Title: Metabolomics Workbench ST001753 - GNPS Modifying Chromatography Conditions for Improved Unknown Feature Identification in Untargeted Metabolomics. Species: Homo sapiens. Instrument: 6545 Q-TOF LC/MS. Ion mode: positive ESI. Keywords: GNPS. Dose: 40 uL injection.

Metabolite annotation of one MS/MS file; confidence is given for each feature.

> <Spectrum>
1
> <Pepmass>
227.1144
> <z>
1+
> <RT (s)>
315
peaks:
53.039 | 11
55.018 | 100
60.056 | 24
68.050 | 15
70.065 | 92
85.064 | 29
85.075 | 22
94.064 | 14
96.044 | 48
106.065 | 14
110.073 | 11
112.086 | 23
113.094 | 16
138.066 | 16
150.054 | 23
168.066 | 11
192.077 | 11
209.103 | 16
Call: C9H15N4O3+; most likely C9H14N4O3 as [M+H]+. No structure assigned.
Assigned peaks: 53.039 = C4H5+ (loss of C5H10N4O3); 55.018 = C3H3O+ (loss of C6H12N4O2); 68.050 = C4H6N+ (loss of C5H9N3O3); 70.065 = C4H8N+ (loss of C5H7N3O3); 85.075 = C4H9N2+ (loss of C5H6N2O3); 94.064 = C6H8N+ (loss of C3H7N3O3); 96.044 = C5H6NO+ (loss of C4H9N3O2); 106.065 = C7H8N+ (loss of C2H7N3O3); 112.086 = C5H10N3+ (loss of C4H5NO3); 138.066 = C6H8N3O+ (loss of C3H7NO2); 150.054 = C8H8NO2+ (loss of CH7N3O); 168.066 = C8H10NO3+ (loss of CH5N3); 192.077 = C9H10N3O2+ (loss of H2O + NH3); 209.103 = C9H13N4O2+ (loss of H2O)

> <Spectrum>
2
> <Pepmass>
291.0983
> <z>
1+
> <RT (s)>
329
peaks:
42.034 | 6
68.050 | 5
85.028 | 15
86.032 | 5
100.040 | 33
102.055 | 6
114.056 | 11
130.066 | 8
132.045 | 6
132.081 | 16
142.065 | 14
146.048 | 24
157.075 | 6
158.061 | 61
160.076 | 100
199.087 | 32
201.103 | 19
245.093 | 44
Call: C14H15N2O5+; most likely C14H14N2O5 as [M+H]+. No structure assigned.
Assigned peaks: 42.034 = C2H4N+; 68.050 = C4H6N+; 85.028 = C4H5O2+; 100.040 = C4H6NO2+ (loss of C10H9NO3); 102.055 = C4H8NO2+ (loss of C10H7NO3); 114.056 = C5H8NO2+ (loss of C9H7NO3); 132.045 = C8H6NO+ (loss of C6H9NO4); 132.081 = C9H10N+ (loss of C5H5NO5); 142.065 = C10H8N+ (loss of C4H7NO5); 146.048 = C8H6N2O+•; 157.075 = C10H9N2+ (loss of C4H6O5); 158.061 = C10H8NO+ (loss of C4H7NO4); 160.076 = C10H10NO+ (loss of C4H5NO4); 199.087 = C12H11N2O+ (loss of C2H4O4); 201.103 = C12H13N2O+ (loss of C2H2O4); 245.093 = C13H13N2O3+ (loss of CH2O2)

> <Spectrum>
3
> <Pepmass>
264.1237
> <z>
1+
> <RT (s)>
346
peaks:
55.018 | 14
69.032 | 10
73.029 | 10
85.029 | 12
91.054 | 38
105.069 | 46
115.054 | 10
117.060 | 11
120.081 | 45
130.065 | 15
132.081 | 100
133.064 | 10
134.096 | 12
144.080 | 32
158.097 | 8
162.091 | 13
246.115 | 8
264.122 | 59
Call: Ion formula C14H18NO4+; adduct and structure open.
Assigned peaks: 55.018 = C3H3O+; 73.029 = C3H5O2+ (loss of C11H13NO2); 85.029 = C4H5O2+ (loss of C10H13NO2); 91.054 = C7H7+ (loss of C7H11NO4); 105.069 = C8H9+ (loss of C6H9NO4); 115.054 = C9H7+ (loss of C5H11NO4); 120.081 = C8H10N+ (loss of C6H8O4); 130.065 = C9H8N+ (loss of C5H10O4); 132.081 = C9H10N+ (loss of C5H8O4); 133.064 = C9H9O+ (loss of C5H9NO3); 134.096 = C9H12N+ (loss of C5H6O4); 144.080 = C10H10N+ (loss of C4H8O4); 162.091 = C10H12NO+ (loss of C4H6O3); 264.122 = C14H18NO4+ precursor

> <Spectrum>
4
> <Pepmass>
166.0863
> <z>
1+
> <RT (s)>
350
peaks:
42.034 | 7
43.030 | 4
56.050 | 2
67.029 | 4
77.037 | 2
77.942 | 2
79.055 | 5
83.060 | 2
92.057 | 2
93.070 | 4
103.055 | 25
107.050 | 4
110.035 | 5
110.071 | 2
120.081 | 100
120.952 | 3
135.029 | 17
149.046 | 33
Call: C9H12NO2+; most likely C9H11NO2 as [M+H]+. No structure assigned.
Assigned peaks: 42.034 = C2H4N+ (loss of C7H8O2); 79.055 = C6H7+ (loss of C3H5NO2); 103.055 = C8H7+ (loss of CH5NO2); 107.050 = C7H7O+ (loss of C2H5NO); 120.081 = C8H10N+ (loss of CH2O2)
Ranked candidates: Phenylalanine, NC(Cc1ccccc1)C(=O)O as [M+H]+ 0.28; Cinnamic acid, O=C(O)C=Cc1ccccc1 as [M+NH4]+ 0.04; something else 0.68

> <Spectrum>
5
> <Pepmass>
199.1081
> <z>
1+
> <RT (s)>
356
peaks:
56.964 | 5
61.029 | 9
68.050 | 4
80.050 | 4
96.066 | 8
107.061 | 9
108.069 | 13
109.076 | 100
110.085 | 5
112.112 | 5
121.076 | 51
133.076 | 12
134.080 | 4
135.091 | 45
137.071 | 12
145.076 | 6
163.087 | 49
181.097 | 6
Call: C9H15N2O3+; most likely C9H14N2O3 as [M+H]+. No structure assigned. Likely class: Diazines.
Assigned peaks: 61.029 = C2H5O2+ (loss of C7H10N2O); 107.061 = C6H7N2+ (loss of C3H8O3); 109.076 = C6H9N2+ (loss of C3H6O3); 112.112 = C7H14N+ (loss of C2HNO3); 121.076 = C7H9N2+ (loss of C2H6O3); 133.076 = C8H9N2+ (loss of CH6O3); 135.091 = C8H11N2+ (loss of CH2O2 + H2O); 137.071 = C7H9N2O+ (loss of C2H6O2); 145.076 = C9H9N2+ (loss of 3 H2O); 163.087 = C9H11N2O+ (loss of 2 H2O); 181.097 = C9H13N2O2+ (loss of H2O)
Ranked candidates for C9H14N2O3 [M+H]+: 2-Methyl-3-(2',3',4'-trihydroxybutyl)pyrazine, Cc1nccnc1CC(O)C(O)CO 0.39; 4-(6-methylpyrazin-2-yl)butane-1,2,3-triol, Cc1cncc(CC(O)C(O)CO)n1 0.14; something else 0.47

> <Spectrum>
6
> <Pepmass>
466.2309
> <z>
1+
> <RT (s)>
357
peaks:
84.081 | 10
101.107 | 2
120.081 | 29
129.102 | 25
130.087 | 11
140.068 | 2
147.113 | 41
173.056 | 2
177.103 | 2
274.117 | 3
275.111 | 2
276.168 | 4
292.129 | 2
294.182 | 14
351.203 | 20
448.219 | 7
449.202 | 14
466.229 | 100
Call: C21H32N5O7+; most likely C21H31N5O7 as [M+H]+. No structure assigned.
Assigned peaks: 84.081 = C5H10N+; 101.107 = C5H13N2+; 120.081 = C8H10N+; 129.102 = C6H13N2O+; 130.087 = C6H12NO2+; 147.113 = C6H15N2O2+; 173.056 = C6H9N2O4+; 177.103 = C10H13N2O+; 292.129 = C14H18N3O4+ (loss of C7H14N2O3); 294.182 = C15H24N3O3+ (loss of C6H8N2O4); 351.203 = C17H27N4O4+ (loss of C4H5NO3); 448.219 = C21H30N5O6+ (loss of H2O); 449.202 = C21H29N4O7+ (loss of NH3); 466.229 = C21H32N5O7+ precursor
Ranked candidates for C21H31N5O7 [M+H]+: NCCCCC(NC(=O)C(Cc1ccccc1)NC(=O)CNC(=O)C(N)CC(=O)O)C(=O)O (in silico) 0.22; something else 0.78

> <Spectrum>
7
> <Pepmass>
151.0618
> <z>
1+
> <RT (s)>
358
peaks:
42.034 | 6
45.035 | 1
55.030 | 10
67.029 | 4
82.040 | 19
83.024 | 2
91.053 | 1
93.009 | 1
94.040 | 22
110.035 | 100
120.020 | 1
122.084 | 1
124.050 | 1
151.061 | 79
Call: Ion formula C6H7N4O+; adduct and structure open.
Assigned peaks: 42.034 = C2H4N+ (loss of C4H3N3O); 55.030 = C2H3N2+ (loss of C4H4N2O); 82.040 = C3H4N3+ (loss of C3H3NO); 94.040 = C4H4N3+ (loss of C2H3NO); 110.035 = C4H4N3O+ (loss of C2H3N); 151.061 = C6H7N4O+ precursor

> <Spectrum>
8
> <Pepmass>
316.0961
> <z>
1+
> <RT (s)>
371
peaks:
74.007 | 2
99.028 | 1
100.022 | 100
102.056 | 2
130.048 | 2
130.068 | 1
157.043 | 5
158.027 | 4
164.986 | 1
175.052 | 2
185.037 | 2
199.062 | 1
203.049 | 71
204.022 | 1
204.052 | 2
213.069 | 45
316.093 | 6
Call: C12H18N3O5S+; most likely C12H17N3O5S as [M+H]+. No structure assigned. Likely class: Carboxylic acids and derivatives.
Assigned peaks: 100.022 = C4H6NS+; 157.043 = C6H9N2OS+ (loss of C6H9NO4); 158.027 = C6H8NO2S+ (loss of C6H10N2O3); 203.049 = C7H11N2O3S+ (loss of C5H7NO2); 213.069 = C9H13N2O2S+ (loss of C3H5NO3); 316.093 = C12H18N3O5S+ precursor

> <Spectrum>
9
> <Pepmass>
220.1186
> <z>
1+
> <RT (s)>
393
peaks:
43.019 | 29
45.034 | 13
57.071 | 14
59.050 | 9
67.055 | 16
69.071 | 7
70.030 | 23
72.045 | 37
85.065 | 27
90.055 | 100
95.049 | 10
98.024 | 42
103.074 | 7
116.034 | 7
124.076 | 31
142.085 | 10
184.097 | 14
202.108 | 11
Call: Putatively pantothenic acid (C9H17NO5, [M+H]+): CC(C)(CO)C(O)C(=O)NCCC(=O)O.
Assigned peaks: 43.019 = C2H3O+ (loss of C7H15NO4); 45.034 = C2H5O+ (loss of C7H13NO4); 57.071 = C4H9+ (loss of C5H9NO5); 59.050 = C3H7O+ (loss of C6H11NO4); 70.030 = C3H4NO+ (loss of C6H14O4); 72.045 = C3H6NO+ (loss of C6H12O4); 85.065 = C5H9O+ (loss of C4H9NO4); 90.055 = C3H8NO2+ (loss of C6H10O3); 95.049 = C6H7O+ (loss of C3H11NO4); 98.024 = C4H4NO2+ (loss of C5H14O3); 116.034 = C4H6NO3+ (*C(=O)NCCC(=O)O); 124.076 = C7H10NO+ (loss of C2H8O4); 142.085 = C7H12NO2+ (loss of C2H6O3); 184.097 = C9H14NO3+ (loss of 2 H2O)

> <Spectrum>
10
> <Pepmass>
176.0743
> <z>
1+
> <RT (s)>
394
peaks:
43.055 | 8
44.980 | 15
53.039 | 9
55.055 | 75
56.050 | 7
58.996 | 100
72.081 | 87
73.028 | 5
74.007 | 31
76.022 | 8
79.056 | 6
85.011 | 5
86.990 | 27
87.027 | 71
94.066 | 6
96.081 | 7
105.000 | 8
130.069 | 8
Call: C7H14NO2S+; most likely C7H13NO2S as [M+H]+. No structure assigned.
Assigned peaks: 44.980 = CHS+ (loss of C6H13NO2); 53.039 = C4H5+ (loss of C3H9NO2S); 55.055 = C4H7+ (loss of C3H7NO2S); 56.050 = C3H6N+ (loss of C4H8O2S); 58.996 = C2H3S+ (loss of C5H11NO2); 72.081 = C4H10N+ (loss of C3H4O2S); 73.028 = C3H5O2+ (loss of C4H9NS); 74.007 = C2H4NS+ (loss of C5H10O2); 76.022 = C2H6NS+ (loss of C5H8O2); 85.011 = C4H5S+ (loss of C3H9NO2); 86.990 = C3H3OS+ (loss of C4H11NO); 87.027 = C4H7S+ (loss of C3H7NO2); 96.081 = C6H10N+ (loss of CH4O2S); 105.000 = C3H5O2S+ (loss of C4H9N); 130.069 = C6H12NS+ (loss of CH2O2)
Ranked candidates for C7H13NO2S [M+H]+: 2-propan-2-yl-1,3-thiazolidine-4-carboxylic acid, CC(C)C1NC(C(=O)O)CS1 0.30; 5,6-dimethylthiomorpholine-3-carboxylic acid, CC1NC(C(=O)O)CSC1C 0.10; CC1(C)CNC(C(=O)O)CS1 (in silico) 0.06; 2-propyl-1,3-thiazolidine-4-carboxylic acid, CCCC1NC(C(=O)O)CS1 0.03; something else 0.51

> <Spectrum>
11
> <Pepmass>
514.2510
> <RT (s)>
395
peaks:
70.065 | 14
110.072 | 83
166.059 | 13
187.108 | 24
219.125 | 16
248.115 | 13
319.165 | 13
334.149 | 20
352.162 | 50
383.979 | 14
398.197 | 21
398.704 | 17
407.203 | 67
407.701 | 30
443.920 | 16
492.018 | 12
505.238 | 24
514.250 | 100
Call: Unknown.

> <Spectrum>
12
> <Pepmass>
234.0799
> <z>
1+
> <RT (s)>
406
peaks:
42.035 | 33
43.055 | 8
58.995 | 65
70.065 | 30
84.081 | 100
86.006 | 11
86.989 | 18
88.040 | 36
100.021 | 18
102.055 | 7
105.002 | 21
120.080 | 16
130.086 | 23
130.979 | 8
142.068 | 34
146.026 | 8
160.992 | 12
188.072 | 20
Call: C9H16NO4S+; most likely C9H15NO4S as [M+H]+. No structure assigned. Likely class: Carboxylic acids and derivatives.
Assigned peaks: 42.035 = C2H4N+ (loss of C7H12O4S); 58.995 = C2H3S+ (loss of C7H13NO4); 70.065 = C4H8N+ (loss of C5H8O4S); 84.081 = C5H10N+ (loss of C4H6O4S); 86.006 = C3H4NS+ (loss of C6H12O4); 86.989 = C3H3OS+ (loss of C6H13NO3); 88.040 = C3H6NO2+ (loss of C6H10O2S); 100.021 = C4H6NS+ (loss of C5H10O4); 102.055 = C4H8NO2+ (loss of C5H8O2S); 120.080 = C8H10N+ (loss of CH6O4S); 130.086 = C6H12NO2+ (loss of C3H4O2S); 130.979 = C4H3O3S+ (loss of C5H13NO); 142.068 = C7H12NS+ (loss of C2H4O4); 146.026 = C5H8NO2S+ (loss of C4H8O2)
Ranked candidates for C9H15NO4S [M+H]+: CC(C)CC1(C(=O)O)NC(C(=O)O)CS1 (in silico) 0.17; CC(C)CC1NC(C(=O)O)C(C(=O)O)S1 (in silico) 0.04; something else 0.79

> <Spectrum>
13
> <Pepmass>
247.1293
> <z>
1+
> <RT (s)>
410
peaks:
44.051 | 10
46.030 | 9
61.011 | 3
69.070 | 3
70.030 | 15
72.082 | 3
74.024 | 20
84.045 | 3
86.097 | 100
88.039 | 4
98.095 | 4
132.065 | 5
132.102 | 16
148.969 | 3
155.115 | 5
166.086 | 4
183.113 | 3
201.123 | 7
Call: C10H19N2O5+; most likely C10H18N2O5 as [M+H]+. No structure assigned.
Assigned peaks: 46.030 = CH4NO+; 74.024 = C2H4NO2+ (loss of C8H15NO3); 86.097 = C5H12N+ (loss of C5H7NO5); 88.039 = C3H6NO2+ (loss of C7H13NO3); 132.065 = C5H10NO3+ (loss of C5H9NO2); 132.102 = C6H14NO2+ (loss of C4H5NO3); 201.123 = C9H17N2O3+ (loss of CH2O2)
Ranked candidates for C10H18N2O5 [M+H]+: beta-Aspartylleucine, CC(C)CC(NC(=O)CC(N)C(=O)O)C(=O)O 0.50; something else 0.50

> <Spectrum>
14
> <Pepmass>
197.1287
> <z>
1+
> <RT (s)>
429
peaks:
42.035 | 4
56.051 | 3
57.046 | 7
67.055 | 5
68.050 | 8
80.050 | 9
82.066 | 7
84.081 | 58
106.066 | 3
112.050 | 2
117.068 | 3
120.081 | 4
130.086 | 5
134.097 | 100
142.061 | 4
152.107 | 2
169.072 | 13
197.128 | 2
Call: C10H17N2O2+; most likely C10H16N2O2 as [M+H]+. No structure assigned.
Assigned peaks: 57.046 = C2H5N2+ (loss of C8H12O2); 67.055 = C5H7+ (loss of C5H10N2O2); 68.050 = C4H6N+ (loss of C6H11NO2); 80.050 = C5H6N+ (loss of C5H11NO2); 82.066 = C5H8N+ (loss of C5H9NO2); 84.081 = C5H10N+ (loss of C5H7NO2); 130.086 = C6H12NO2+ (loss of C4H5N); 134.097 = C9H12N+ (loss of CH5NO2); 197.128 = C10H17N2O2+ precursor
Ranked candidates for C10H16N2O2 [M+H]+: alpha-Amino-1H-pyrrole-1-hexanoic acid, NC(CCCCn1cccc1)C(=O)O 0.36; C=CC#CNCCCCC(N)C(=O)O (in silico) 0.08; something else 0.56

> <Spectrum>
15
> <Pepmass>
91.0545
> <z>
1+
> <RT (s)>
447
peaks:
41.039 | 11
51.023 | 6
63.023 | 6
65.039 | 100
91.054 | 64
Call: Ion formula C7H7+; adduct and structure open.
Assigned peaks: 41.039 = C3H5+ (loss of C4H2); 51.023 = C4H3+ (loss of C3H4); 63.023 = C5H3+ (loss of C2H4); 65.039 = C5H5+ (loss of C2H2); 91.054 = C7H7+ precursor

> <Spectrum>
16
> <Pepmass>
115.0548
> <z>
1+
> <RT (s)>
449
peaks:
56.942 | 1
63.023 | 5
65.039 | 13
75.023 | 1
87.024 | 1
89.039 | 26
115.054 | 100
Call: Ion formula C9H7+; adduct and structure open.
Assigned peaks: 63.023 = C5H3+ (loss of C4H4); 65.039 = C5H5+ (loss of C4H2); 89.039 = C7H5+ (loss of C2H2); 115.054 = C9H7+ precursor

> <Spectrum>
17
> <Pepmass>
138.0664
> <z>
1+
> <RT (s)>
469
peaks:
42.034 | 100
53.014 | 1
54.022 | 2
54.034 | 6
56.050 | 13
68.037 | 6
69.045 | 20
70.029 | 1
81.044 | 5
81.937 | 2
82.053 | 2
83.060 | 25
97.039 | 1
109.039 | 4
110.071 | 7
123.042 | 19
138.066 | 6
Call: Ion formula C6H8N3O+; adduct and structure open.
Assigned peaks: 42.034 = C2H4N+ (loss of C4H4N2O); 54.034 = C3H4N+ (loss of C3H4N2O); 56.050 = C3H6N+ (loss of C3H2N2O); 69.045 = C3H5N2+ (loss of C3H3NO); 81.044 = C4H5N2+ (loss of C2H3NO); 83.060 = C4H7N2+ (loss of C2HNO); 110.071 = C5H8N3+ (loss of CO); 123.042 = C5H5N3O+•; 138.066 = C6H8N3O+ precursor

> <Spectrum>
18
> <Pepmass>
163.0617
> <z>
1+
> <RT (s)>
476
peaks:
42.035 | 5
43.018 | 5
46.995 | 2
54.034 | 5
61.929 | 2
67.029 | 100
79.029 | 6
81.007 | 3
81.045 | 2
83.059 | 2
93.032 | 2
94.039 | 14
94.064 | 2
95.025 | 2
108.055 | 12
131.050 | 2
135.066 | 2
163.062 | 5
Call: Ion formula C7H7N4O+; adduct and structure open.
Assigned peaks: 42.035 = C2H4N+ (loss of C5H3N3O); 43.018 = C2H3O+ (loss of C5H4N4); 54.034 = C3H4N+ (loss of C4H3N3O); 67.029 = C3H3N2+ (loss of C4H4N2O); 79.029 = C4H3N2+ (loss of C3H4N2O); 94.039 = C4H4N3+ (loss of C3H3NO); 108.055 = C5H6N3+ (loss of C2HNO); 163.062 = C7H7N4O+ precursor

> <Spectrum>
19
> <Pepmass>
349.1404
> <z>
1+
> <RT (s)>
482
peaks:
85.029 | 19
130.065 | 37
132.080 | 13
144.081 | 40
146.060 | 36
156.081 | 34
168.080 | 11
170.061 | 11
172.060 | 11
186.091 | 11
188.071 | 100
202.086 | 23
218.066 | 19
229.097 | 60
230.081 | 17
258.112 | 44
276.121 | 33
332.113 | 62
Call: Ion formula C17H21N2O6+; adduct and structure open.
Assigned peaks: 85.029 = C4H5O2+; 130.065 = C9H8N+; 132.080 = C9H10N+; 144.081 = C10H10N+; 146.060 = C9H8NO+; 156.081 = C11H10N+ (loss of C6H11NO6); 168.080 = C12H10N+ (loss of C5H11NO6); 172.060 = C7H10NO4+ (loss of C10H11NO2); 186.091 = C12H12NO+ (loss of C5H9NO5); 188.071 = C11H10NO2+ (loss of C6H11NO4); 202.086 = C12H12NO2+ (loss of C5H9NO4); 218.066 = C8H12NO6+ (loss of C9H9N); 229.097 = C13H13N2O2+ (loss of C4H8O4); 230.081 = C13H12NO3+ (loss of C4H9NO3); 258.112 = C15H16NO3+ (loss of C2H5NO3); 332.113 = C17H18NO6+ (loss of NH3)

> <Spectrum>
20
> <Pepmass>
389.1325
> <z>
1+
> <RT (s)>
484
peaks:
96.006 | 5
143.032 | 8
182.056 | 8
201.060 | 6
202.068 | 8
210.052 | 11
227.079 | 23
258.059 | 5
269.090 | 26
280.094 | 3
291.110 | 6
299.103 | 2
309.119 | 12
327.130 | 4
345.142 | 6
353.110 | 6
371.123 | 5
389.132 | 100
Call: C17H22N2NaO7+; most likely C17H22N2O7 as [M+Na]+. No structure assigned.
Assigned peaks: 96.006 = C2H3NNaO2+; 143.032 = C4H8NaO4+; 182.056 = C9H10O4+•; 202.068 = C6H13NNaO5+ (loss of C11H9NO2); 210.052 = C11H9NNaO2+ (loss of C6H13NO5); 227.079 = C11H12N2NaO2+ (loss of C6H10O5); 258.059 = C10H12NO7+ (loss of C7H10NNa); 269.090 = C13H14N2NaO3+ (loss of C4H8O4); 280.094 = C15H15NNaO3+ (loss of C2H7NO4); 299.103 = C16H15N2O4+ (loss of CH7NaO3); 327.130 = C16H20N2NaO4+ (loss of CH2O3); 345.142 = C16H22N2NaO5+ (loss of CO2); 371.123 = C17H20N2NaO6+ (loss of H2O); 389.132 = C17H22N2NaO7+ precursor
Ranked candidates for C17H22N2O7 [M+Na]+: O=CC(NC(Cc1c[nH]c2ccccc12)C(=O)O)C(O)C(O)C(O)CO (in silico) 0.12; O=C(O)C(CC1=C2C=CC=CC2N=C1)NCC1(O)OCC(O)C(O)C1O 0.10; O=C(O)C(Cc1c[nH]c2ccccc12)NCC(=O)C(O)C(O)C(O)CO 0.03; something else 0.75

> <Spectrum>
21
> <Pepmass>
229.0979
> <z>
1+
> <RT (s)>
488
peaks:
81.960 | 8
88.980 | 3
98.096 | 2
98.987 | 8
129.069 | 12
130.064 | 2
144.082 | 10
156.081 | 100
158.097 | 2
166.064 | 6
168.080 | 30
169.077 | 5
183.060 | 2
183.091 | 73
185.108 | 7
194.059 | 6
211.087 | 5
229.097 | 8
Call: Ion formula C13H13N2O2+; adduct and structure open.
Assigned peaks: 129.069 = C10H9+ (loss of C3H4N2O2); 156.081 = C11H10N+ (loss of C2H3NO2); 168.080 = C12H10N+ (loss of CH3NO2); 169.077 = C11H9N2+ (loss of C2H4O2); 183.091 = C12H11N2+ (loss of CH2O2); 194.059 = C13H8NO+ (loss of H2O + NH3); 211.087 = C13H11N2O+ (loss of H2O); 229.097 = C13H13N2O2+ precursor

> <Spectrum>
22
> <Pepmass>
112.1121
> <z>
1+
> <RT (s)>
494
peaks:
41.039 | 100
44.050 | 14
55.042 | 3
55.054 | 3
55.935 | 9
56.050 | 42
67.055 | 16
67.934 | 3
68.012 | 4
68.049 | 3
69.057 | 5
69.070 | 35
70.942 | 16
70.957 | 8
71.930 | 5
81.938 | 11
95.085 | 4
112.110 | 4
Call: Ion formula C7H14N+; adduct and structure open.
Assigned peaks: 41.039 = C3H5+ (loss of C4H9N); 44.050 = C2H6N+ (loss of C5H8); 56.050 = C3H6N+ (loss of C4H8); 67.055 = C5H7+ (loss of C2H7N); 69.070 = C5H9+ (loss of C2H5N)

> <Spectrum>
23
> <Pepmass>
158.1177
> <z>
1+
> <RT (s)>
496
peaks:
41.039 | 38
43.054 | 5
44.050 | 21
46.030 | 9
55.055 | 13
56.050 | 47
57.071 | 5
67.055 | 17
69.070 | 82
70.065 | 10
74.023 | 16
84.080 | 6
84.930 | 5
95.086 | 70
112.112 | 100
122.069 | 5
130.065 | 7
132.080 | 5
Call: Level 3: related to the [M+H-H2O]+ ion of 2-amino-3-hydroxynonanoic acid, CCCCCCC(O)C(N)C(=O)O, with -CH2 (-14.0157 Da). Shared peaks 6, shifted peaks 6. That gives C8H16NO2+. The formula is firmer than the structure.
Assigned peaks: 41.039 = C3H5+ (loss of C5H11NO2); 43.054 = C3H7+ (loss of C5H9NO2); 44.050 = C2H6N+ (loss of C6H10O2); 55.055 = C4H7+ (loss of C4H9NO2); 56.050 = C3H6N+ (loss of C5H10O2); 67.055 = C5H7+ (loss of C3H9NO2); 69.070 = C5H9+ (loss of C3H7NO2); 70.065 = C4H8N+ (loss of C4H8O2); 74.023 = C2H4NO2+ (loss of C6H12); 84.080 = C5H10N+ (loss of C3H6O2); 95.086 = C7H11+ (loss of CH5NO2); 112.112 = C7H14N+ (loss of CH2O2)

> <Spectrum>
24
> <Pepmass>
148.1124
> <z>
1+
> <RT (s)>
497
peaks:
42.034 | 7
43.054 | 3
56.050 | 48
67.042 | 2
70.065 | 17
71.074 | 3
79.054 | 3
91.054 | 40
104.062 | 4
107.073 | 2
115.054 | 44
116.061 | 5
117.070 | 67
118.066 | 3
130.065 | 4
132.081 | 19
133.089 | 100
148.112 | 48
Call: Ion formula C10H14N+; adduct and structure open.
Assigned peaks: 42.034 = C2H4N+ (loss of C8H10); 56.050 = C3H6N+ (loss of C7H8); 70.065 = C4H8N+ (loss of C6H6); 91.054 = C7H7+ (loss of C3H7N); 117.070 = C9H9+ (loss of CH5N); 132.081 = C9H10N+ (loss of CH4); 148.112 = C10H14N+ precursor

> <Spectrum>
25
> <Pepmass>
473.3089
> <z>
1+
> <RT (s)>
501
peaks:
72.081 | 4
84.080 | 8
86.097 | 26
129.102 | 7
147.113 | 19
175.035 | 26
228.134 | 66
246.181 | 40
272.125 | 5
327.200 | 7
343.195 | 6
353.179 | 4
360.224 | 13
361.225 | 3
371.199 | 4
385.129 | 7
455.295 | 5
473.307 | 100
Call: C21H41N6O6+; most likely C21H40N6O6 as [M+H]+. No structure assigned.
Assigned peaks: 72.081 = C4H10N+; 84.080 = C5H10N+; 86.097 = C5H12N+; 129.102 = C6H13N2O+; 147.113 = C6H15N2O2+; 175.035 = C5H7N2O5+; 228.134 = C10H18N3O3+; 246.181 = C11H24N3O3+; 272.125 = C11H18N3O5+; 360.224 = C15H30N5O5+ (loss of C6H11NO); 455.295 = C21H39N6O5+ (loss of H2O); 473.307 = C21H41N6O6+ precursor
Ranked candidates for C21H40N6O6 [M+H]+: CCC(C)C(N)C(=O)NC(CC(N)=O)C(=O)NC(C(=O)NC(CCCCN)C(=O)O)C(C)C (in silico) 0.17; something else 0.83

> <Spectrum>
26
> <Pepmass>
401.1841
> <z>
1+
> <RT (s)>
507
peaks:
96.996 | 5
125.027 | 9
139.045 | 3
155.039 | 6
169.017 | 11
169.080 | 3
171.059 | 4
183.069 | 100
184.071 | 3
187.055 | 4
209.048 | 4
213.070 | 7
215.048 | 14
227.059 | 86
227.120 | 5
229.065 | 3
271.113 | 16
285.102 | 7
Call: Not annotated.

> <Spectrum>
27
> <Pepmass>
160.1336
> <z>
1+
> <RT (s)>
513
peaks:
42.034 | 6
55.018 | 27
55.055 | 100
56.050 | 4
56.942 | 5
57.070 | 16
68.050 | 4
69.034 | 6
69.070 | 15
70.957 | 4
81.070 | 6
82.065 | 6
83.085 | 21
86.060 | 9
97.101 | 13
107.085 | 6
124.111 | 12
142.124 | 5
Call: Pregabalin, C8H17NO2, [M+H]+, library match (level 2). SMILES CC(C)CC(CN)CC(=O)O.
Assigned peaks: 55.018 = C3H3O+ (loss of C5H15NO); 55.055 = C4H7+ (loss of C4H11NO2); 57.070 = C4H9+ (*CC(C)C); 68.050 = C4H6N+ (loss of C4H12O2); 69.034 = C4H5O+ (loss of C4H13NO); 69.070 = C5H9+ (loss of C3H9NO2); 81.070 = C6H9+ (loss of C2H9NO2); 82.065 = C5H8N+ (loss of C3H10O2); 83.085 = C6H11+ (loss of C2H7NO2); 97.101 = C7H13+ (loss of CH5NO2); 107.085 = C8H11+ (loss of 2 H2O + NH3)

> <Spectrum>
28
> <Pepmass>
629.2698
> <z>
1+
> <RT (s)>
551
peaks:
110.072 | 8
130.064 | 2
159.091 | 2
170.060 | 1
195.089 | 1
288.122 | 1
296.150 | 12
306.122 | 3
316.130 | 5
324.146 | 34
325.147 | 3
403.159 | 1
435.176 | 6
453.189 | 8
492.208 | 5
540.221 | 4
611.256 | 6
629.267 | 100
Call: C28H37N8O9+; most likely C28H36N8O9 as [M+H]+. No structure assigned.
Assigned peaks: 110.072 = C5H8N3+; 130.064 = C9H8N+; 159.091 = C10H11N2+; 324.146 = C17H18N5O2+; 492.208 = C22H30N5O8+ (loss of C6H7N3O); 611.256 = C28H35N8O8+ (loss of H2O); 629.267 = C28H37N8O9+ precursor
Ranked candidates for C28H36N8O9 [M+H]+: CC(NC(=O)C(CO)NC(=O)C(CCC(=O)O)NC(=O)C(Cc1c[nH]c2ccccc12)NC(=O)C(N)Cc1cnc[nH]1)C(=O)O (in silico) 0.22; something else 0.78

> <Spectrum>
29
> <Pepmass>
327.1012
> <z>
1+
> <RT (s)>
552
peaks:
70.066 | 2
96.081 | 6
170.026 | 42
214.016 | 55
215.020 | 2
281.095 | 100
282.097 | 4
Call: Best formula C14H18N2O5S as [M+H]+; not identified further.
Assigned peaks: 96.081 = C6H10N+; 170.026 = C7H8NO2S+ (loss of C7H11NO3); 214.016 = C8H8NO4S+ (loss of C6H11NO); 281.095 = C13H17N2O3S+ (loss of CH2O2)
